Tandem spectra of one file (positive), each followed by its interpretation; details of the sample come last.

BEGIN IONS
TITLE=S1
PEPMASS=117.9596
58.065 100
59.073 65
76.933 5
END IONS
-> Not annotated. Elutes at 9.6 min.

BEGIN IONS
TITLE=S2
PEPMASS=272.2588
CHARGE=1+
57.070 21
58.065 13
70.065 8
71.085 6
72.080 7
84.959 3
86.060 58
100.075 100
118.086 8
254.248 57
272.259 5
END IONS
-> Ion formula C16H34NO2+; adduct and structure open. Elutes at 9.2 min.
Annotated peaks: 57.070: C4H9+ | 58.065: C3H8N+ | 70.065: C4H8N+ | 71.085: C5H11+ | 72.080: C4H10N+ | 86.060: C4H8NO+ (C12H26O lost) | 100.075: C5H10NO+ (C11H24O lost) | 118.086: C5H12NO2+ (C11H22 lost) | 254.248: C16H32NO+ (H2O lost) | 272.259: C16H34NO2+ (precursor)

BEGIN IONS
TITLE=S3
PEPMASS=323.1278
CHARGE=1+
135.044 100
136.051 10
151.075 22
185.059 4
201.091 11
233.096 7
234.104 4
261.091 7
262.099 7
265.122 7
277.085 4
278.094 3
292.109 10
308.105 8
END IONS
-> Ion formula C20H19O4+; adduct and structure open. Possibly formed in the source. Elutes at 9.5 min.
Annotated peaks: 135.044: C8H7O2+ (C12H12O2 lost) | 136.051: C8H8O2+• | 151.075: C9H11O2+ (C11H8O2 lost) | 185.059: C12H9O2+ (C8H10O2 lost) | 201.091: C13H13O2+ (C7H6O2 lost) | 233.096: C17H13O+ (C3H6O3 lost) | 265.122: C18H17O2+ (C2H2O2 lost) | 292.109: C19H16O3+•

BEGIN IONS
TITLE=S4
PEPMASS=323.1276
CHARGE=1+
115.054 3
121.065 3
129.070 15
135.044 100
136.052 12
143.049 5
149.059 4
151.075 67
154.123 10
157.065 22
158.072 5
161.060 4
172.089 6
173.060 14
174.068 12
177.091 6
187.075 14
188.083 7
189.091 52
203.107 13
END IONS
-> Ion formula probably C20H19O4+. Possibly formed in the source. Elutes at 9.9 min.
Annotated peaks: 129.070: C10H9+ (C10H10O4 lost) | 135.044: C8H7O2+ (C12H12O2 lost) | 136.052: C8H8O2+• | 143.049: C10H7O+ (C10H12O3 lost) | 149.059: C9H9O2+ (C11H10O2 lost) | 151.075: C9H11O2+ (C11H8O2 lost) | 157.065: C11H9O+ (C9H10O3 lost) | 161.060: C10H9O2+ (C10H10O2 lost) | 173.060: C11H9O2+ (C9H10O2 lost) | 174.068: C11H10O2+• | 177.091: C11H13O2+ (C9H6O2 lost) | 187.075: C12H11O2+ (C8H8O2 lost) | 189.091: C12H13O2+ (C8H6O2 lost) | 203.107: C13H15O2+ (C7H4O2 lost)

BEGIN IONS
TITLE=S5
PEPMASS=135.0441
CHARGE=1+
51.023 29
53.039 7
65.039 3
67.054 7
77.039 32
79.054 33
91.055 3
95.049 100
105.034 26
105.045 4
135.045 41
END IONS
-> Ion formula C8H7O2+; adduct and structure open. Co-elutes with S4, which gives this ion as a fragment: possibly formed in the source. Elutes at 9.9 min.
Annotated peaks: 51.023: C4H3+ (C4H4O2 lost) | 53.039: C4H5+ (C4H2O2 lost) | 77.039: C6H5+ (C2H2O2 lost) | 79.054: C6H7+ (C2O2 lost) | 105.034: C7H5O+ (CH2O lost) | 135.045: C8H7O2+ (precursor)

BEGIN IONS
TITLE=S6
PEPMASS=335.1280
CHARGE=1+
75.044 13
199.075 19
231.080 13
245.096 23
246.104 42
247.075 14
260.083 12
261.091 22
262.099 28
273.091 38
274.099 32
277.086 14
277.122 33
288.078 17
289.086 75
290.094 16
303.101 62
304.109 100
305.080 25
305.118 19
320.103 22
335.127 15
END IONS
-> Ion formula C21H19O4+; adduct and structure open. Elutes at 9.9 min.
Annotated peaks: 75.044: C3H7O2+ | 199.075: C13H11O2+ (C8H8O2 lost) | 231.080: C17H11O+ (C4H8O3 lost) | 245.096: C18H13O+ (C3H6O3 lost) | 246.104: C18H14O+• | 247.075: C17H11O2+ (C4H8O2 lost) | 260.083: C18H12O2+• | 261.091: C18H13O2+ (C3H6O2 lost) | 262.099: C18H14O2+• | 273.091: C19H13O2+ (C2H6O2 lost) | 274.099: C19H14O2+• | 277.086: C18H13O3+ (C3H6O lost) | 277.122: C19H17O2+ (C2H2O2 lost) | 288.078: C19H12O3+• | 289.086: C19H13O3+ (C2H6O lost) | 290.094: C19H14O3+• | 303.101: C20H15O3+ (CH4O lost) | 304.109: C20H16O3+• | 305.080: C19H13O4+ (C2H6 lost) | 320.103: C20H16O4+• | 335.127: C21H19O4+ (precursor)

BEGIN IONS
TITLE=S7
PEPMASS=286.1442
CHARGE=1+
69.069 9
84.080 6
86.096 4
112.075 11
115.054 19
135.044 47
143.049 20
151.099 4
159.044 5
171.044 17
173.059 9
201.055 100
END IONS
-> C17H19NO3, seen as [M+H]+. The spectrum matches Piperine, O=C(C=CC=Cc1ccc2c(c1)OCO2)N1CCCCC1 (MSI level 2). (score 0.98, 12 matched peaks). Elutes at 9.5 min.
Annotated peaks: 69.069: C5H9+ | 84.080: C5H10N+ tetrahydropyridinium (piperidine type) | 86.096: C5H12N+ from *N1CCCCC1 | 112.075: C6H10NO+ from *C(=O)N1CCCCC1 | 115.054: C9H7+ (C8H13NO3 lost) | 135.044: C8H7O2+ (C9H13NO lost) | 143.049: C10H7O+ (C7H13NO2 lost) | 159.044: C10H7O2+ (C7H13NO lost) | 171.044: C11H7O2+ (C6H13NO lost) | 173.059: C11H9O2+ from *C=CC=Cc1ccc2c(c1)OCO2 | 201.055: C12H9O3+ from *C(=O)C=CC=Cc1ccc2c(c1)OCO2

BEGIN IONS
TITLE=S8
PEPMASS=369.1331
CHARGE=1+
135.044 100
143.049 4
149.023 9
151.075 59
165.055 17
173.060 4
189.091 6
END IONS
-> Ion formula C21H21O6+; adduct and structure open. Elutes at 9.5 min.
Annotated peaks: 135.044: C8H7O2+ | 149.023: C8H5O3+ | 151.075: C9H11O2+ | 165.055: C9H9O3+ | 173.060: C11H9O2+ (C10H12O4 lost) | 189.091: C12H13O2+ (C9H8O4 lost)

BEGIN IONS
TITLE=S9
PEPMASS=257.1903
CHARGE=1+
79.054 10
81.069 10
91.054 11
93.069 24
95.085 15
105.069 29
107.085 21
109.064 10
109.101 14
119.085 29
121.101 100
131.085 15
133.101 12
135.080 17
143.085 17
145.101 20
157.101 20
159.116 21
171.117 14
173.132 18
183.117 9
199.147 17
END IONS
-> Ion formula C18H25O+; adduct and structure open. Elutes at 9.4 min.
Annotated peaks: 79.054: C6H7+ (C12H18O lost) | 81.069: C6H9+ (C12H16O lost) | 91.054: C7H7+ (C11H18O lost) | 93.069: C7H9+ (C11H16O lost) | 95.085: C7H11+ (C11H14O lost) | 105.069: C8H9+ (C10H16O lost) | 107.085: C8H11+ (C10H14O lost) | 109.064: C7H9O+ (C11H16 lost) | 109.101: C8H13+ (C10H12O lost) | 119.085: C9H11+ (C9H14O lost) | 121.101: C9H13+ (C9H12O lost) | 131.085: C10H11+ (C8H14O lost) | 133.101: C10H13+ (C8H12O lost) | 135.080: C9H11O+ (C9H14 lost) | 143.085: C11H11+ (C7H14O lost) | 145.101: C11H13+ (C7H12O lost) | 157.101: C12H13+ (C6H12O lost) | 159.116: C12H15+ (C6H10O lost) | 171.117: C13H15+ (C5H10O lost) | 173.132: C13H17+ (C5H8O lost) | 183.117: C14H15+ (C4H10O lost) | 199.147: C15H19+ (C3H6O lost)

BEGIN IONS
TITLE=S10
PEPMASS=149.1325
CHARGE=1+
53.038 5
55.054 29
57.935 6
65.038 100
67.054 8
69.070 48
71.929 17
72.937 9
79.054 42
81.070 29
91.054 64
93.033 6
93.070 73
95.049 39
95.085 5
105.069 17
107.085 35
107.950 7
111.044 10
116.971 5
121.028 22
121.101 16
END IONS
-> Ion formula C11H17+; adduct and structure open. Elutes at 9.9 min.
Annotated peaks: 53.038: C4H5+ (C7H12 lost) | 55.054: C4H7+ (C7H10 lost) | 65.038: C5H5+ (C6H12 lost) | 67.054: C5H7+ (C6H10 lost) | 69.070: C5H9+ (C6H8 lost) | 79.054: C6H7+ (C5H10 lost) | 81.070: C6H9+ (C5H8 lost) | 91.054: C7H7+ (C4H10 lost) | 93.070: C7H9+ (C4H8 lost) | 95.085: C7H11+ (C4H6 lost) | 105.069: C8H9+ (C3H8 lost) | 107.085: C8H11+ (C3H6 lost) | 121.101: C9H13+ (C2H4 lost)

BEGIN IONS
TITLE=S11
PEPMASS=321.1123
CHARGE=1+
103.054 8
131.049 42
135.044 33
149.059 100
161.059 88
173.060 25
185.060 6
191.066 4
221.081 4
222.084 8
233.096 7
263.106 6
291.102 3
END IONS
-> Ion formula C20H17O4+; adduct and structure open. Elutes at 9.3 min.
Annotated peaks: 103.054: C8H7+ | 131.049: C9H7O+ (C11H10O3 lost) | 135.044: C8H7O2+ (C12H10O2 lost) | 149.059: C9H9O2+ (C11H8O2 lost) | 161.059: C10H9O2+ (C10H8O2 lost) | 173.060: C11H9O2+ (C9H8O2 lost) | 185.060: C12H9O2+ (C8H8O2 lost) | 233.096: C17H13O+ (C3H4O3 lost) | 263.106: C18H15O2+ (C2H2O2 lost)

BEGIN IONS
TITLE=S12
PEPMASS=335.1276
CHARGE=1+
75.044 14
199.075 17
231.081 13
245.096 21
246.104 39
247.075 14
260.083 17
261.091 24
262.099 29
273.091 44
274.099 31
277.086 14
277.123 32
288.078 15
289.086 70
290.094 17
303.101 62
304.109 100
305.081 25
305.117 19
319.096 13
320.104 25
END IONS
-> Ion formula C21H19O4+; adduct and structure open. Elutes at 9.5 min.
Annotated peaks: 75.044: C3H7O2+ | 199.075: C13H11O2+ (C8H8O2 lost) | 231.081: C17H11O+ (C4H8O3 lost) | 245.096: C18H13O+ (C3H6O3 lost) | 246.104: C18H14O+• | 247.075: C17H11O2+ (C4H8O2 lost) | 260.083: C18H12O2+• | 261.091: C18H13O2+ (C3H6O2 lost) | 262.099: C18H14O2+• | 273.091: C19H13O2+ (C2H6O2 lost) | 274.099: C19H14O2+• | 277.123: C19H17O2+ (C2H2O2 lost) | 288.078: C19H12O3+• | 289.086: C19H13O3+ (C2H6O lost) | 290.094: C19H14O3+• | 303.101: C20H15O3+ (CH4O lost) | 304.109: C20H16O3+• | 305.081: C19H13O4+ (C2H6 lost) | 305.117: C20H17O3+ (CH2O lost) | 319.096: C20H15O4+ (CH4 lost) | 320.104: C20H16O4+•

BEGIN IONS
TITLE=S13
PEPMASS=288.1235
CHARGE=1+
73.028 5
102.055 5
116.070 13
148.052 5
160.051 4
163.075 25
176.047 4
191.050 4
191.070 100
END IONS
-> Ion C16H18NO4+, likely [M+H]+ of C16H17NO4; structure open. Class: Cinnamic acids and derivatives. Elutes at 9.3 min.
Annotated peaks: 73.028: C3H5O2+ | 102.055: C4H8NO2+ (C12H10O2 lost) | 116.070: C5H10NO2+ (C11H8O2 lost) | 163.075: C10H11O2+ (C6H7NO2 lost) | 191.070: C11H11O3+ (C5H7NO lost)
Ranked candidates for C16H17NO4 [M+H]+: COc1ccc(C=CC(=O)N2CCC=CC2=O)cc1OC 43% | none of these 57%

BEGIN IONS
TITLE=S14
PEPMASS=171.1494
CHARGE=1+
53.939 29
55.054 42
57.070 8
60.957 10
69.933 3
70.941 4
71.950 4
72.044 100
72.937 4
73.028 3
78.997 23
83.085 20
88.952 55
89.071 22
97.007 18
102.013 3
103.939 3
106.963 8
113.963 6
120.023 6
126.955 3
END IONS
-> Ion C9H19N2O+, likely [M+H]+ of C9H18N2O; structure open. Elutes at 9.5 min.
Annotated peaks: 55.054: C4H7+ (C5H12N2O lost) | 57.070: C4H9+ (C5H10N2O lost) | 72.044: C3H6NO+ (C6H13N lost) | 83.085: C6H11+ (C3H8N2O lost) | 89.071: C3H9N2O+ (C6H10 lost)
Ranked candidates for C9H18N2O [M+H]+: 3-Cyclohexyl-1,1-dimethylurea, CN(C)C(=O)NC1CCCCC1 32% | none of these 68%

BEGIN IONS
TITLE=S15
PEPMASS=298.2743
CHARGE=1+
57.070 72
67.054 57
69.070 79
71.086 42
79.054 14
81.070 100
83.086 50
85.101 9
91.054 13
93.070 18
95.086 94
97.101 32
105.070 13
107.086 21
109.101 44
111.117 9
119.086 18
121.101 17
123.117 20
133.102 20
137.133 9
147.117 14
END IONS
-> Ion formula C18H36NO2+; adduct and structure open. Elutes at 9.9 min.
Annotated peaks: 57.070: C4H9+ | 67.054: C5H7+ | 69.070: C5H9+ | 71.086: C5H11+ | 79.054: C6H7+ | 81.070: C6H9+ | 83.086: C6H11+ | 85.101: C6H13+ | 91.054: C7H7+ | 93.070: C7H9+ | 95.086: C7H11+ | 97.101: C7H13+ | 105.070: C8H9+ (C10H27NO2 lost) | 107.086: C8H11+ (C10H25NO2 lost) | 109.101: C8H13+ (C10H23NO2 lost) | 111.117: C8H15+ (C10H21NO2 lost) | 119.086: C9H11+ (C9H25NO2 lost) | 121.101: C9H13+ (C9H23NO2 lost) | 123.117: C9H15+ (C9H21NO2 lost) | 137.133: C10H17+ (C8H19NO2 lost) | 147.117: C11H15+ (C7H21NO2 lost)

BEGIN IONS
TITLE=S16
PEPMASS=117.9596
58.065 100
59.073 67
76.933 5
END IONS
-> Not annotated. Elutes at 9.8 min.

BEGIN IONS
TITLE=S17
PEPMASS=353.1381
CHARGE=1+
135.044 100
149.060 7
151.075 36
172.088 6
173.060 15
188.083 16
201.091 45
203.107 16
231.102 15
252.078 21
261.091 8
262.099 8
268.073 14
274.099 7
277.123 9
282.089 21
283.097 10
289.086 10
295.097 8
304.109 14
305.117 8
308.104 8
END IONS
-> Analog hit: eudesmin | COc1ccc(C2OCC3C(c4ccc(OC)c(OC)c4)OCC23)cc1OC | [M+H-H2O]+ | delta -16.0313 | -CH4. Ion formula C21H21O5+. The link is tentative. Elutes at 9.5 min.
Annotated peaks: 135.044: C8H7O2+ | 149.060: C9H9O2+ | 151.075: C9H11O2+ | 173.060: C11H9O2+ (C10H12O3 lost) | 188.083: C12H12O2+• | 201.091: C13H13O2+ (C8H8O3 lost) | 203.107: C13H15O2+ (C8H6O3 lost) | 252.078: C16H12O3+• | 261.091: C18H13O2+ (C3H8O3 lost) | 268.073: C16H12O4+• | 277.123: C19H17O2+ (C2H4O3 lost) | 282.089: C17H14O4+• | 283.097: C17H15O4+ (C4H6O lost) | 289.086: C19H13O3+ (C2H8O2 lost) | 295.097: C18H15O4+ (C3H6O lost) | 304.109: C20H16O3+• | 305.117: C20H17O3+ (CH4O2 lost)

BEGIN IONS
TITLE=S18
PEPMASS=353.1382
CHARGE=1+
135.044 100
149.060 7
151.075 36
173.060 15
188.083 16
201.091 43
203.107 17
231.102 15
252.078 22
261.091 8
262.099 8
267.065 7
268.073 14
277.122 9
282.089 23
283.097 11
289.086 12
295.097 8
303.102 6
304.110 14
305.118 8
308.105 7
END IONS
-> Level 3: related to the [M+H-H2O]+ ion of eudesmin, COc1ccc(C2OCC3C(c4ccc(OC)c(OC)c4)OCC23)cc1OC, with -CH4 (-16.0313 Da). That gives C21H21O5+. The scaffold is a hypothesis. Elutes at 9.9 min.
Annotated peaks: 135.044: C8H7O2+ | 149.060: C9H9O2+ | 151.075: C9H11O2+ | 173.060: C11H9O2+ (C10H12O3 lost) | 188.083: C12H12O2+• | 201.091: C13H13O2+ (C8H8O3 lost) | 203.107: C13H15O2+ (C8H6O3 lost) | 252.078: C16H12O3+• | 261.091: C18H13O2+ (C3H8O3 lost) | 267.065: C16H11O4+ (C5H10O lost) | 268.073: C16H12O4+• | 277.122: C19H17O2+ (C2H4O3 lost) | 282.089: C17H14O4+• | 283.097: C17H15O4+ (C4H6O lost) | 289.086: C19H13O3+ (C2H8O2 lost) | 295.097: C18H15O4+ (C3H6O lost) | 303.102: C20H15O3+ (CH6O2 lost) | 304.110: C20H16O3+•

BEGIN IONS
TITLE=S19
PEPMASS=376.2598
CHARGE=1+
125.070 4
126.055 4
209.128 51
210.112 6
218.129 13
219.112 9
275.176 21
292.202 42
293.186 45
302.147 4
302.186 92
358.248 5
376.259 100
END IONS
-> Ion formula C21H34N3O3+; adduct and structure open. Elutes at 9.7 min.
Annotated peaks: 126.055: C6H8NO2+ | 209.128: C11H17N2O2+ (C10H17NO lost) | 210.112: C11H16NO3+ (C10H18N2 lost) | 218.129: C12H16N3O+ (C9H18O2 lost) | 219.112: C12H15N2O2+ (C9H19NO lost) | 275.176: C16H23N2O2+ (C5H11NO lost) | 292.202: C16H26N3O2+ (C5H8O lost) | 293.186: C16H25N2O3+ (C5H9N lost) | 302.186: C17H24N3O2+ (C4H10O lost) | 358.248: C21H32N3O2+ (H2O lost) | 376.259: C21H34N3O3+ (precursor)

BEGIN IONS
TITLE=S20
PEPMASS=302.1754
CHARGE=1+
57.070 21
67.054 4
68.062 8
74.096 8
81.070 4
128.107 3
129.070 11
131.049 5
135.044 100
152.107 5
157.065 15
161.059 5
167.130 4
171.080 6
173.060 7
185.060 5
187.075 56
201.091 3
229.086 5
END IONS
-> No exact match. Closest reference: 4,5-Dihydropiperlonguminine, CC(C)CNC(=O)C=CCCc1ccc2c(c1)OCO2 ([M+H]+ 276.1594), shifted by +26.0157 (+C2H2). So [M+H]+ of C18H23NO3. The formula is firmer than the structure. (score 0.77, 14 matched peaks). Elutes at 10.0 min.
Annotated peaks: 57.070: C4H9+ | 74.096: C4H12N+ | 81.070: C6H9+ | 128.107: C7H14NO+ (C11H10O2 lost) | 129.070: C10H9+ (C8H15NO3 lost) | 131.049: C9H7O+ (C9H17NO2 lost) | 135.044: C8H7O2+ (C10H17NO lost) | 152.107: C9H14NO+ (C9H10O2 lost) | 157.065: C11H9O+ (C7H15NO2 lost) | 161.059: C10H9O2+ (C8H15NO lost) | 171.080: C12H11O+ (C6H13NO2 lost) | 187.075: C12H11O2+ (C6H13NO lost) | 201.091: C13H13O2+ (C5H11NO lost) | 229.086: C14H13O3+ (C4H11N lost)

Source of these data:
Organism: Piper fimbriulatum
Sample: method: Orbitrap ID-X, LC-MS/MS
Project: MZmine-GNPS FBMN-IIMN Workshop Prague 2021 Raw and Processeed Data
